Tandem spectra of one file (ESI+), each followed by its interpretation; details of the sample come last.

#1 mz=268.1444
over 30%: 136.0996 [C8H12N2+•] 268.1442 [C16H18N3O+ precursor]
5 to 30%: 74.0970 [C4H12N+] 135.0917 [C8H11N2+] 151.0865 [C8H11N2O+] 174.0546 220.8838 221.0510 225.1023 [C14H13N2O+ (C2H5N lost)]
up to 5%: 224.1194 [C14H14N3+ (C2H4O lost)]
What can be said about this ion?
The ion is C16H18N3O+. Confidence 0.97. Retention 3.0 min.

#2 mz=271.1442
over 30%: 184.1121 [C13H14N+ (C3H5NO2 lost)] 211.1230 [C14H15N2+ (C2H4O2 lost)] 212.1073 [C14H14NO+ (C2H5NO lost)] 253.1335 [C16H17N2O+ (H2O lost)]
5 to 30%: 70.0657 [C4H8N+] 84.0816 [C5H10N+] 112.0759 [C6H10NO+] 130.0652 [C9H8N+] 154.0862 [C8H12NO2+] 168.0810 [C12H10N+]
What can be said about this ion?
C16H19N2O2+; most likely C16H18N2O2 as [M+H]+. No structure assigned. Confidence 0.94. Retention 3.1 min.

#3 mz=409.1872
over 30%: 264.1130 [C16H14N3O+] 292.1080 [C17H14N3O2+]
5 to 30%: 185.0711 [C11H9N2O+] 213.0659 [C12H9N2O2+] 220.0655
up to 5%: 74.0968
What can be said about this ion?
C22H25N4O4+; most likely C22H24N4O4 as [M+H]+. No structure assigned. Confidence 0.99. Retention 3.2 min.

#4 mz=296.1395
over 30%: 179.0815 [C9H11N2O2+] 278.1287 [C17H16N3O+ (H2O lost)] 296.1396 [C17H18N3O2+ precursor]
5 to 30%: 74.0971 133.0761 [C8H9N2+] 161.0709 [C9H9N2O+] 236.1183 [C15H14N3+ (C2H4O2 lost)] 237.1257 [C15H15N3+•] 250.1343 [C16H16N3+ (CH2O2 lost)]
up to 5%: 260.1183 [C17H14N3+ (2 H2O lost)]
What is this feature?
C17H18N3O2+; most likely C17H17N3O2 as [M+H]+. No structure assigned. Confidence 0.97. Retention 3.0 min.

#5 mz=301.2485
over 30%: 84.0813 [C5H10N+] 129.1025 [C6H13N2O+] 130.0863 [C6H12NO2+]
5 to 30%: 57.0704 [C4H9+] 71.0861 [C5H11+] 86.0970 95.0859 [C7H11+] 147.1129 [C6H15N2O2+] 301.2485 [C16H33N2O3+ precursor]
up to 5%: 85.1015 [C6H13+]
What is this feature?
Lys-C10:0, C16H32N2O3, [M+H]+, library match (level 2). SMILES CCCCCCCCCC(=O)NC(CCCCN)C(=O)O Alternative with the same formula: C10:0 N-Acyl Lysine (CCCCCCCCCC(=O)NCCCCC(N)C(=O)O). Retention 3.2 min.

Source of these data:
Organism: Bacillus subtilis
Treatment: sulfadimethoxine
Data set: ChemProp2-Xenobiotic Metabolism
Keywords: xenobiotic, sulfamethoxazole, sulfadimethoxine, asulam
